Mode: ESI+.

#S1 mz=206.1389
dominant (>40%): 76.0760 [C3H10NO+]; 206.1385 [C9H20NO4+ precursor]; 188.1283 [C9H18NO3+]
intermediate (10-40%): 102.0550 [C4H8NO2+]; 170.1178 [C9H16NO2+]
minor (<10%): 103.0754 [C5H11O2+]; 85.0649 [C5H9O+]; 95.0492 [C6H7O+]
Result: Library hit: Dexpanthenol; C9H19NO4; [M+H]+; CC(C)(CO)C(O)C(=O)NCCCO. It comes off at 1.7 min.

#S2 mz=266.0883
dominant (>40%): 266.0880 [C10H12N5O4+ precursor]; 188.0569 [C8H6N5O+]
intermediate (10-40%): 136.0619 [C5H6N5+]; 220.0832 [C9H10N5O2+]; 192.0516 [C7H6N5O2+]; 234.0620 [C9H8N5O3+]
minor (<10%): 160.0620 [C7H6N5+]; 219.9859
Result: Likely formula C10H11N5O4 ([M+H]+, ion C10H12N5O4+). Estimated probability 0.97. It comes off at 1.8 min.
Possible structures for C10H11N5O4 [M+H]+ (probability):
0.10 COC(=O)CC(Nc1ncnc2nc[nH]c12)C(=O)O (in silico)
0.04 2-(7H-purin-6-ylamino)pentanedioic acid, O=C(O)CCC(Nc1ncnc2nc[nH]c12)C(=O)O
0.86 something else

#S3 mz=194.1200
dominant (>40%): 194.1178 [C11H16NO2+ precursor]
intermediate (10-40%): 135.0442 [C8H7O2+]
minor (<10%): 91.0543 [C7H7+]; 148.0225; 134.0071; 121.0650 [C8H9O+]; 107.0491 [C7H7O+]; 88.0018; 121.0887; 176.0706; 176.1067 [C11H14NO+]; 162.0555; 148.0756 [C9H10NO+]; 170.9730
Result: The ion is C11H16NO2+. Estimated probability 0.92. It comes off at 1.8 min.

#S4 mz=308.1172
dominant (>40%): 308.1173 [C13H18N5O2S+ precursor]; 122.0714 [C6H8N3+]
intermediate (10-40%): 159.0590 [C6H11N2OS+]; 123.0793 [C6H9N3+•]
minor (<10%): 81.0450 [C4H5N2+]; 139.0978 [C6H11N4+]; 263.0970 [C12H15N4OS+]; 291.1344; 195.1129 [C10H15N2O2+]; 167.0931 [C7H11N4O+]; 187.0531; 137.0819
Result: The ion is C13H18N5O2S+. Estimated probability 0.91. It comes off at 1.8 min.

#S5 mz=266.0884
dominant (>40%): 266.0881 [C10H12N5O4+ precursor]; 188.0568 [C8H6N5O+]
intermediate (10-40%): 136.0619 [C5H6N5+]; 220.0832 [C9H10N5O2+]; 192.0517 [C7H6N5O2+]; 234.0621 [C9H8N5O3+]
minor (<10%): 160.0622 [C7H6N5+]; 162.0776
Result: Likely formula C10H11N5O4 ([M+H]+, ion C10H12N5O4+). Class: Carboxylic acids and derivatives. Estimated probability 0.97. It comes off at 1.9 min.
Possible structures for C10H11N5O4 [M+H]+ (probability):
0.10 COC(=O)CC(Nc1ncnc2nc[nH]c12)C(=O)O (in silico)
0.04 2-(7H-purin-6-ylamino)pentanedioic acid, O=C(O)CCC(Nc1ncnc2nc[nH]c12)C(=O)O
0.86 something else

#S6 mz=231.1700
dominant (>40%): 231.1706 [C11H23N2O3+ precursor]; 100.1122 [C6H14N+]
intermediate (10-40%): 199.1443 [C10H19N2O2+]; 86.0966 [C5H12N+]; 100.0394 [C4H6NO2+]; 115.0391 [C5H7O3+]; 182.1177 [C10H16NO2+]; 182.0815; 83.0858 [C6H11+]
minor (<10%): 181.1333 [C10H17N2O+]; 213.1606 [C11H21N2O2+]; 117.1385 [C6H17N2+]; 185.1295 [C9H17N2O2+]; 214.1081
Result: Likely formula C11H22N2O3 ([M+H]+, ion C11H23N2O3+). Estimated probability 0.96. It comes off at 1.9 min.
Possible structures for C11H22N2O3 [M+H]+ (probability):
0.44 methyl 4-(6-aminohexylamino)-4-oxobutanoate, COC(=O)CCC(=O)NCCCCCCN
0.56 something else

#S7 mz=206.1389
dominant (>40%): 76.0760 [C3H10NO+]; 206.1388 [C9H20NO4+ precursor]; 188.1284 [C9H18NO3+]
intermediate (10-40%): 102.0550 [C4H8NO2+]; 170.1179 [C9H16NO2+]
minor (<10%): 95.0491 [C6H7O+]; 160.1123; 85.0650 [C5H9O+]; 188.0911
Result: Tentative: Dexpanthenol (C9H19NO4, [M+H]+), CC(C)(CO)C(O)C(=O)NCCCO, or a close isomer. It comes off at 1.9 min.

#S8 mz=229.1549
dominant (>40%): 229.1552 [C11H21N2O3+ precursor]
intermediate (10-40%): 212.1285 [C11H18NO3+]; 85.0650 [C5H9O+]; 116.0707 [C5H10NO2+]; 84.0809 [C5H10N+]; 86.0967 [C5H12N+]
minor (<10%): 183.1493 [C10H19N2O+]; 212.1104; 146.9615; 128.0705 [C6H10NO2+]; 184.1337 [C10H18NO2+]; 128.9505; 95.0495 [C6H7O+]; 165.0550
Result: Likely formula C11H20N2O3 ([M+H]+, ion C11H21N2O3+). Class: Carboxylic acids and derivatives. Estimated probability 0.83. It comes off at 2.0 min.

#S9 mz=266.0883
dominant (>40%): 266.0877 [C10H12N5O4+ precursor]; 162.0776 [C7H8N5+]
intermediate (10-40%): 188.0569 [C8H6N5O+]; 206.0673 [C8H8N5O2+]; 136.0619 [C5H6N5+]; 220.0827 [C9H10N5O2+]; 248.0751
minor (<10%): 113.0234 [C5H5O3+]; 216.0509 [C9H6N5O2+]; 194.1167; 88.0755; 248.1287
Result: Likely formula C10H11N5O4 ([M+H]+, ion C10H12N5O4+). Estimated probability 0.89. It comes off at 2.0 min.

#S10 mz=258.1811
dominant (>40%): 114.0915 [C6H12NO+]
intermediate (10-40%): 241.1550 [C12H21N2O3+]; 128.0707 [C6H10NO2+]; 224.1285; 258.1797 [C12H24N3O3+ precursor]; 96.0809 [C6H10N+]
minor (<10%): 206.1182; 131.1180 [C6H15N2O+]; 100.0758 [C5H10NO+]; 111.0441; 178.1233
Result: Likely formula C12H23N3O3 ([M+H]+, ion C12H24N3O3+). Class: Fatty Acyls. Estimated probability 0.97. It comes off at 2.0 min.
Possible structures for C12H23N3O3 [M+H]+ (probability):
0.18 NC(=O)CCCCCNC(=O)CCCCC(N)=O (in silico)
0.82 something else

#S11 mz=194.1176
dominant (>40%): 194.1178 [C11H16NO2+ precursor]
intermediate (10-40%): 135.0442 [C8H7O2+]
minor (<10%): 91.0544 [C7H7+]; 148.1122 [C10H14N+]; 162.0551; 176.1073 [C11H14NO+]; 176.0708; 107.0493 [C7H7O+]; 166.0864 [C9H12NO2+]; 147.1171; 170.9732; 162.0918; 148.0757
Result: Likely formula C11H15NO2 ([M+H]+, ion C11H16NO2+). Estimated probability 0.86. It comes off at 2.0 min.
Possible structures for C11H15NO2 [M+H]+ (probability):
0.14 2-phenyl-2-(propylamino)acetic acid, CCCNC(C(=O)O)c1ccccc1
0.07 2-phenyl-2-(trimethylazaniumyl)acetate, C[N+](C)(C)C(C(=O)[O-])c1ccccc1
0.79 something else

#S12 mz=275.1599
dominant (>40%): 86.0966 [C5H12N+]; 162.0763 [C6H12NO4+]
intermediate (10-40%): 275.1624 [C12H23N2O5+ precursor]; 116.0709 [C5H10NO2+]; 130.0498 [C5H8NO3+]; 117.1388
minor (<10%): 100.1122 [C6H14N+]; 84.0446 [C4H6NO+]; 84.0811 [C5H10N+]; 145.0496
Result: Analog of Leu-Glu (CC(C)CC(N)C(=O)NC(CCC(=O)O)C(=O)O); mass difference +14.0157, +CH2. So [M+H]+ of C12H22N2O5. Treat the relationship as a lead only. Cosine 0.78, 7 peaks. It comes off at 2.0 min.

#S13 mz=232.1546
dominant (>40%): 85.0286 [C4H5O2+]; 232.1545 [C11H22NO4+ precursor]
intermediate (10-40%): 173.0812 [C8H13O4+]
minor (<10%): 99.0442 [C5H7O2+]
Result: acylcarnitine; CAR 4:0; C11H21NO4; [M+H]+. It comes off at 2.0 min.

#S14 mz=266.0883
dominant (>40%): 266.0880 [C10H12N5O4+ precursor]; 162.0777 [C7H8N5+]
intermediate (10-40%): 206.0676 [C8H8N5O2+]; 188.0569 [C8H6N5O+]; 136.0620 [C5H6N5+]; 220.0829 [C9H10N5O2+]
minor (<10%): 248.0764; 113.0234 [C5H5O3+]; 216.0515 [C9H6N5O2+]; 160.0616
Result: Likely formula C10H11N5O4 ([M+H]+, ion C10H12N5O4+). Class: Carboxylic acids and derivatives. Estimated probability 0.89. It comes off at 2.1 min.

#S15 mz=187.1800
dominant (>40%): 100.1122 [C6H14N+]; 187.1807 [C10H23N2O+ precursor]
intermediate (10-40%): 117.1388 [C6H17N2+]; 170.1542 [C10H20NO+]; 163.9404; 123.9455; 181.9512
minor (<10%): 146.9615; 90.9478; 102.0551; 111.0442; 128.9509; 105.9348; 145.1338 [C7H17N2O+]
Result: Likely formula C10H22N2O ([M+H]+, ion C10H23N2O+). Estimated probability 0.95. It comes off at 2.1 min.
Possible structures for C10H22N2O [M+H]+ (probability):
0.17 N-(6-aminohexyl)butanamide, CCCC(=O)NCCCCCCN (in silico)
0.83 something else

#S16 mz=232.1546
dominant (>40%): 85.0286 [C4H5O2+]; 232.1545 [C11H22NO4+ precursor]
intermediate (10-40%): 173.0811 [C8H13O4+]
minor (<10%): 99.0441 [C5H7O2+]
Result: Lipid: CAR 4:0 (C11H21NO4, [M+H]+). It comes off at 2.1 min.

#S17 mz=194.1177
dominant (>40%): 194.1179 [C11H16NO2+ precursor]
intermediate (10-40%): 135.0442 [C8H7O2+]
minor (<10%): 148.1123 [C10H14N+]; 162.0917 [C10H12NO+]; 176.1072 [C11H14NO+]; 162.0554; 101.0599 [C5H9O2+]; 107.0493 [C7H7O+]; 134.0967 [C9H12N+]; 176.0707; 124.0507; 170.9733; 166.0866; 148.0755
Result: Likely formula C11H15NO2 ([M+H]+, ion C11H16NO2+). Estimated probability 0.84. It comes off at 2.2 min.
Possible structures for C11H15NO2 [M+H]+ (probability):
0.13 2-phenyl-2-(propylamino)acetic acid, CCCNC(C(=O)O)c1ccccc1
0.07 2-phenyl-2-(trimethylazaniumyl)acetate, C[N+](C)(C)C(C(=O)[O-])c1ccccc1
0.80 something else

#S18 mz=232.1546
dominant (>40%): 99.0442 [C5H7O2+]; 85.0286 [C4H5O2+]; 232.1549 [C11H22NO4+ precursor]
intermediate (10-40%): 173.0811 [C8H13O4+]
minor (<10%): 197.1367; 215.1479
Result: Lipid: CAR 4:0 (C11H21NO4, [M+H]+). It comes off at 2.2 min.

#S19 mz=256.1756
dominant (>40%): 89.0599 [C4H9O2+]; 239.1493 [C10H23O6+]; 133.0861 [C6H13O3+]
minor (<10%): 177.1127 [C8H17O4+]; 195.1230 [C8H19O5+]; 151.0967 [C6H15O4+]; 107.0704 [C4H11O3+]
Result: Best structure, with high confidence: pentaethylene glycol, OCCOCCOCCOCCOCCO (C10H22O6, [M+NH4]+). Estimated probability 0.91. It comes off at 2.3 min.
Possible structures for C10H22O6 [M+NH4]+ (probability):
0.91 pentaethylene glycol, OCCOCCOCCOCCOCCO
0.09 something else

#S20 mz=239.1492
dominant (>40%): 89.0598 [C4H9O2+]; 133.0861 [C6H13O3+]
intermediate (10-40%): 239.1481 [C10H23O6+ precursor]
minor (<10%): 177.1124 [C8H17O4+]; 107.0705
Result: The ion is C10H23O6+. Class: Organooxygen compounds. Possibly formed in the source. Estimated probability 1.00. It comes off at 2.3 min.

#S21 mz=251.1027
dominant (>40%): 146.0602 [C9H8NO+]
intermediate (10-40%): 251.1024 [C12H15N2O4+ precursor]; 88.0395 [C3H6NO2+]
minor (<10%): 191.0819 [C10H11N2O2+]; 233.0952; 215.0829
Result: Likely formula C12H14N2O4 ([M+H]+, ion C12H15N2O4+). Estimated probability 0.80. It comes off at 2.3 min.
Possible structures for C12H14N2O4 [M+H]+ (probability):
0.10 COC(=O)C(N)CC1(O)C(=O)Nc2ccccc21 (in silico)
0.90 something else

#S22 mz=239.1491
dominant (>40%): 89.0598 [C4H9O2+]; 133.0861 [C6H13O3+]
intermediate (10-40%): 239.1499 [C10H23O6+ precursor]
minor (<10%): 177.1124 [C8H17O4+]; 107.0704; 151.0967
Result: The ion is C10H23O6+. Class: Organooxygen compounds. Possibly formed in the source. Estimated probability 1.00. It comes off at 2.4 min.

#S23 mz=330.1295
dominant (>40%): 166.0614 [C7H8N3O2+]; 198.0876 [C8H12N3O3+]
intermediate (10-40%): 84.0558 [C3H6N3+]
minor (<10%): 138.0663 [C6H8N3O+]; 115.0392 [C5H7O3+]; 330.1280 [C13H20N3O7+ precursor]; 128.0456; 100.1119
Result: Likely formula C13H19N3O7 ([M+H]+, ion C13H20N3O7+). Estimated probability 0.99. It comes off at 2.4 min.
Possible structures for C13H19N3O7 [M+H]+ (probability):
0.12 COC(=O)CCC(=O)c1ncn(C2OC(CO)C(O)C2O)c1N (in silico)
0.88 something else

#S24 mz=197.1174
dominant (>40%): 141.0547 [C7H9O3+]; 95.0492 [C6H7O+]
intermediate (10-40%): 133.1013 [C10H13+]; 179.1067 [C11H15O2+]; 197.1152 [C11H17O3+ precursor]; 119.0857 [C9H11+]; 137.0963 [C9H13O+]
minor (<10%): 109.1013 [C8H13+]; 139.0755 [C8H11O2+]; 93.0700 [C7H9+]; 161.0964 [C11H13O+]; 99.0441; 151.1119 [C10H15O+]; 138.0663
Result: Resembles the [M+H]+ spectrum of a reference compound (C=CCc1cc(OC)c(O)cc1C, m/z 179.1067); the precursor differs by +H2O. That gives C11H17O3+. Treat the relationship as a lead only. It comes off at 2.4 min.

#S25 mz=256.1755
dominant (>40%): 89.0599 [C4H9O2+]; 239.1494 [C10H23O6+]; 133.0862 [C6H13O3+]
intermediate (10-40%): 177.1125 [C8H17O4+]
minor (<10%): 151.0968 [C6H15O4+]; 195.1229 [C8H19O5+]; 107.0705
Result: Best structure, with high confidence: pentaethylene glycol, OCCOCCOCCOCCOCCO (C10H22O6, [M+NH4]+). Class: Organooxygen compounds. Estimated probability 0.91. It comes off at 2.5 min.
Possible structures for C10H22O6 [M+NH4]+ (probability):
0.91 pentaethylene glycol, OCCOCCOCCOCCOCCO
0.09 something else

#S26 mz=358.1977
dominant (>40%): 116.0708 [C5H10NO2+]; 215.1396 [C10H19N2O3+]; 243.1344 [C11H19N2O4+]
intermediate (10-40%): 183.1132 [C9H15N2O2+]; 241.1186 [C11H17N2O4+]; 170.1180 [C9H16NO2+]
minor (<10%): 84.0446 [C4H6NO+]
Result: Likely formula C16H27N3O6 ([M+H]+, ion C16H28N3O6+). Estimated probability 1.00. It comes off at 2.5 min.
Possible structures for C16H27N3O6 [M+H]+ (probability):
0.12 COC(=O)CCC(N)C(=O)NC(C(=O)N1CCCC1C(=O)O)C(C)C (in silico)
0.88 something else

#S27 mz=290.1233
dominant (>40%): 138.0552 [C7H8NO2+]
intermediate (10-40%): 144.0658 [C6H10NO3+]; 168.0659 [C8H10NO3+]; 126.0552 [C6H8NO2+]; 186.0765 [C8H12NO4+]
minor (<10%): 98.0601 [C5H8NO+]; 96.0446 [C5H6NO+]; 84.0446 [C4H6NO+]; 117.0547
Result: The ion is C12H20NO7+. Estimated probability 1.00. It comes off at 2.5 min.

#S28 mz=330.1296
dominant (>40%): 166.0614 [C7H8N3O2+]; 198.0876 [C8H12N3O3+]
intermediate (10-40%): 84.0559 [C3H6N3+]
minor (<10%): 138.0662 [C6H8N3O+]; 115.0392 [C5H7O3+]; 330.1294 [C13H20N3O7+ precursor]; 100.1122 [C6H14N+]; 128.0457
Result: Likely formula C13H19N3O7 ([M+H]+, ion C13H20N3O7+). Class: Pyrimidine nucleosides. Estimated probability 0.99. It comes off at 2.5 min.
Possible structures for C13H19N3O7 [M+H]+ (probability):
0.12 COC(=O)CCC(=O)c1ncn(C2OC(CO)C(O)C2O)c1N (in silico)
0.88 something else

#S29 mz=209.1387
dominant (>40%): 89.0599 [C4H9O2+]
intermediate (10-40%): 133.0862 [C6H13O3+]; 103.0755 [C5H11O2+]; 151.0969 [C6H15O4+]
minor (<10%): 107.0705 [C4H11O3+]; 181.0980
Result: Likely formula C9H20O5 ([M+H]+, ion C9H21O5+). Class: Organooxygen compounds. Estimated probability 0.97. It comes off at 2.5 min.
Possible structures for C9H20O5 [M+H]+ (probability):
0.16 2-[2-[2-(2-hydroxyethoxy)ethoxy]ethoxy]propan-1-ol, CC(CO)OCCOCCOCCO (in silico)
0.06 COCCOCCOCCOCCO
0.78 something else

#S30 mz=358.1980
dominant (>40%): 116.0709 [C5H10NO2+]; 215.1398 [C10H19N2O3+]; 243.1344 [C11H19N2O4+]
intermediate (10-40%): 183.1129 [C9H15N2O2+]; 241.1190 [C11H17N2O4+]; 170.1181 [C9H16NO2+]; 358.1928; 196.0967 [C10H14NO3+]
minor (<10%): 84.0446 [C4H6NO+]; 213.1241 [C10H17N2O3+]; 340.1031; 340.1807; 322.0945; 195.1241
Result: Likely formula C16H27N3O6 ([M+H]+, ion C16H28N3O6+). Estimated probability 0.99. It comes off at 2.6 min.
Possible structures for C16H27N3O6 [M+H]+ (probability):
0.12 COC(=O)CCC(N)C(=O)NC(C(=O)N1CCCC1C(=O)O)C(C)C (in silico)
0.88 something else

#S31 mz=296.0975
dominant (>40%): 103.0392 [C4H7O3+]; 149.0448 [C5H9O5+]
intermediate (10-40%): 89.0236 [C3H5O3+]; 113.0235 [C5H5O3+]; 131.0342 [C5H7O4+]
Result: Likely formula C10H14O9 ([M+NH4]+, ion C10H18NO9+). Estimated probability 0.97. It comes off at 2.6 min.

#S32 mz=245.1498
dominant (>40%): 178.0866 [C10H12NO2+]; 86.0603 [C4H8NO+]; 228.1235 [C11H18NO4+]; 150.0917 [C9H12NO+]
intermediate (10-40%): 196.0972 [C10H14NO3+]; 101.0599 [C5H9O2+]; 128.0708 [C6H10NO2+]; 200.1284 [C10H18NO3+]; 152.1073 [C9H14NO+]; 245.1509 [C11H21N2O4+ precursor]; 100.0758 [C5H10NO+]; 111.0442 [C6H7O2+]
minor (<10%): 159.0090; 118.0865 [C5H12NO2+]
Result: The ion is C11H21N2O4+. Estimated probability 0.99. It comes off at 2.6 min.

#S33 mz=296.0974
dominant (>40%): 103.0391 [C4H7O3+]; 149.0448 [C5H9O5+]
intermediate (10-40%): 89.0235 [C3H5O3+]; 131.0341 [C5H7O4+]; 113.0235 [C5H5O3+]
Result: Likely formula C10H14O9 ([M+NH4]+, ion C10H18NO9+). Estimated probability 0.97. It comes off at 2.7 min.

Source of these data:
Organism: Pseudo-nitzschia delicatissima
MS platform: Q-Exactive
Study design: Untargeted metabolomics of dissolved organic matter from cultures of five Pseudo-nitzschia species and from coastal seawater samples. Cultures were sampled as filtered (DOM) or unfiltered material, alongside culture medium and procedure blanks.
Extract: filtered (DOM)
Material: culture dissolved organic matter
Title: Pseudonitzschia Metabolomes
Repository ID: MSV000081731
